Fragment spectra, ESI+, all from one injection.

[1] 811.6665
peak(125.0010, 12.0) [C2H6O4P+]
peak(184.0741, 100.0)
peak(184.0957, 18.0) [C9H14NO3+]
peak(185.0715, 18.9)
peak(198.8143, 8.5)
peak(204.0873, 7.7)
peak(208.0005, 11.2) [C5H7NO6P+]
peak(250.8701, 10.6)
peak(285.1522, 7.7)
peak(314.7821, 10.0)
peak(340.1919, 9.3) [C21H26NO3+]
peak(366.1465, 9.8)
peak(455.1507, 11.6)
peak(511.0609, 7.7)
peak(536.7384, 7.7)
peak(540.9374, 11.6)
peak(605.5361, 10.2) [C34H74N2O4P+]
peak(627.5356, 8.3)
peak(629.5542, 7.9)
peak(703.0971, 9.1)
peak(751.5640, 9.5)
peak(768.4697, 8.9)
What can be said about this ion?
[M+H]+ of SM 42:3;O2, C47H91N2O6P (rule-based lipid annotation). Eluted at 410 s.

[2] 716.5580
peak(51.9197, 6.5)
peak(86.1030, 11.2)
peak(87.0462, 8.0)
peak(125.0041, 6.5)
peak(164.9213, 6.4)
peak(184.0740, 100.0)
peak(184.1106, 12.8)
peak(184.9228, 5.6)
peak(185.0769, 12.6)
peak(210.1145, 6.7)
peak(215.1843, 7.0)
peak(227.1738, 5.6)
peak(339.2904, 6.2) [C21H39O3+]
peak(369.2149, 8.0)
peak(387.9682, 7.2)
peak(403.2567, 6.7)
peak(413.2624, 6.4)
peak(421.2075, 6.4)
peak(465.2142, 6.4)
peak(576.4874, 5.7)
peak(577.5126, 8.1)
peak(658.8607, 5.8)
Identity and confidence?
Level 3: PC O-32:2 | C40H78NO7P | [M+H]+. Only the total of carbons and double bonds is known. Eluted at 456 s.

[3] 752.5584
peak(68.0642, 14.6)
peak(85.1026, 9.5) [C6H13+]
peak(86.0987, 9.8)
peak(92.0398, 9.5)
peak(117.0961, 12.1)
peak(121.1059, 16.1)
peak(141.1720, 8.9)
peak(184.0750, 100.0)
peak(185.0790, 20.8)
peak(186.0776, 33.9) [C8H12NO4+]
peak(235.0671, 9.5)
peak(354.3194, 8.9)
peak(361.2716, 17.7) [C23H37O3+]
peak(387.2836, 16.9)
peak(573.4673, 10.0)
peak(573.4991, 9.7)
peak(578.5275, 14.5)
peak(608.5592, 11.6) [C38H74NO4+]
peak(615.6472, 10.0)
peak(739.5641, 9.5)
peak(748.4780, 9.1)
peak(752.5602, 10.9) [C43H79NO7P+ (precursor)]
Annotation?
Tentative composition C43H79NO7P+. Likely class: Glycerophospholipids. Eluted at 532 s.

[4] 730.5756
peak(91.0622, 3.8)
peak(97.1021, 3.6)
peak(121.1090, 3.7)
peak(146.9817, 11.7)
peak(184.0743, 100.0)
peak(218.9154, 3.7)
peak(235.2226, 3.9)
peak(307.2988, 3.7)
peak(308.2973, 3.7)
peak(337.2754, 14.0) [C21H37O3+]
peak(337.3348, 4.3)
peak(339.2910, 39.4) [C21H39O3+]
peak(340.2917, 10.7)
peak(392.2923, 5.1)
peak(393.2888, 5.1)
peak(523.4696, 5.5) [C33H63O4+]
peak(545.5037, 3.6)
peak(589.5563, 4.6) [C39H73O3+]
peak(591.5580, 5.2)
peak(669.4283, 5.1)
peak(727.3438, 3.9)
peak(728.5214, 6.1)
What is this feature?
Ion formula C41H81NO7P+; adduct and structure open. Likely class: Glycerophospholipids. Eluted at 554 s.

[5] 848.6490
peak(86.0990, 5.7)
peak(172.1781, 5.8)
peak(184.0739, 100.0)
peak(185.0773, 13.2)
peak(204.0921, 5.5)
peak(212.1828, 6.1)
peak(262.0492, 5.1)
peak(275.2768, 6.9)
peak(339.2836, 6.5)
peak(464.3509, 6.7)
peak(494.5697, 5.4) [C34H72N+]
peak(661.6119, 9.9) [C43H81O4+]
peak(719.5431, 5.5) [C43H76O6P+]
peak(729.5327, 7.0)
peak(790.5283, 6.3)
peak(793.5908, 5.2)
peak(807.9982, 12.1)
peak(808.9802, 6.5)
peak(809.0220, 7.3)
peak(845.7087, 5.7)
peak(846.6242, 5.9)
peak(848.6559, 15.5) [C50H91NO7P+ (precursor)]
What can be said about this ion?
Lipid: PC O-42:6 (C50H90NO7P, [M+H]+). Only the total of carbons and double bonds is known. Eluted at 554 s.

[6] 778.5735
peak(98.9836, 6.5) [H4O4P+]
peak(100.1141, 5.8)
peak(117.0724, 8.0)
peak(129.0560, 6.5) [C6H9O3+]
peak(131.0895, 6.2)
peak(181.2007, 5.8)
peak(184.0741, 100.0)
peak(185.0794, 18.8)
peak(186.0804, 9.0)
peak(235.2347, 6.9)
peak(339.2928, 10.8)
peak(361.2707, 16.1)
peak(362.2762, 7.7)
peak(385.2792, 10.6)
peak(387.2846, 7.2)
peak(389.3046, 32.9) [C25H41O3+]
peak(390.3042, 12.2)
peak(604.5314, 8.9) [C38H70NO4+]
peak(639.5692, 8.9) [C43H75O3+]
peak(693.9995, 6.3)
peak(723.5193, 9.8)
peak(775.6188, 5.7)
Identity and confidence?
Tentative composition C45H81NO7P+. Likely class: Glycerophospholipids. Eluted at 558 s.

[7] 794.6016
peak(86.0993, 5.8)
peak(113.1273, 6.2)
peak(119.0769, 8.5)
peak(135.1211, 5.9)
peak(146.9886, 10.1)
peak(184.0743, 100.0)
peak(245.2382, 5.5)
peak(339.2945, 8.7)
peak(351.1870, 5.6)
peak(589.5555, 8.6) [C39H73O3+]
peak(605.5445, 6.1)
peak(611.5357, 5.8)
peak(633.0459, 5.6)
peak(695.4495, 5.7)
peak(723.0986, 5.4)
peak(728.4968, 5.3)
peak(735.2780, 5.3)
peak(735.5236, 25.3)
peak(736.5255, 12.1)
peak(791.5220, 5.9)
peak(792.5804, 6.0)
peak(794.5995, 25.5) [C46H85NO7P+ (precursor)]
What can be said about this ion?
[M+H]+ of PC O-38:5, C46H84NO7P (rule-based lipid annotation). Sum composition; the individual chains are not resolved. Eluted at 633 s.

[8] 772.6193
peak(87.0465, 5.7)
peak(103.1379, 5.0)
peak(145.8534, 5.5)
peak(146.0023, 5.2)
peak(164.0081, 10.4)
peak(164.9548, 4.9)
peak(183.9537, 6.9)
peak(184.0746, 100.0)
peak(185.0743, 5.5)
peak(216.9138, 5.3)
peak(227.2368, 5.2) [C15H31O+]
peak(240.9673, 5.5)
peak(341.2966, 5.5)
peak(442.9775, 4.9)
peak(480.9033, 4.9)
peak(563.5364, 6.7)
peak(564.9717, 5.1)
peak(604.4090, 4.9)
peak(605.4064, 5.1)
peak(711.5138, 4.8)
peak(768.5816, 9.4)
peak(772.6293, 6.9) [C44H87NO7P+ (precursor)]
Best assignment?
Lipid: PC O-36:2 (C44H86NO7P, [M+H]+). Eluted at 748 s.

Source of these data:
MS platform: maXis
Run type: blank
Study: CF Strains ASM Media
Tags: Cystic Fibrosis, isolates, pathogen
Accession: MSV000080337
